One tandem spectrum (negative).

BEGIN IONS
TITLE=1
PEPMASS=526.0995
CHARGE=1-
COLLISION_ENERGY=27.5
59.014 21 C2H3O2-
61.988 100
71.014 6 C3H3O2-
71.089 3
73.030 2
101.024 4
113.025 2
132.017 2
188.951 2
203.167 2
END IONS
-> Level 4: C25H20NO12-.

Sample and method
Organism listed for the study: Rhynchosia volubilis
Acquired on: Q Exactive
Data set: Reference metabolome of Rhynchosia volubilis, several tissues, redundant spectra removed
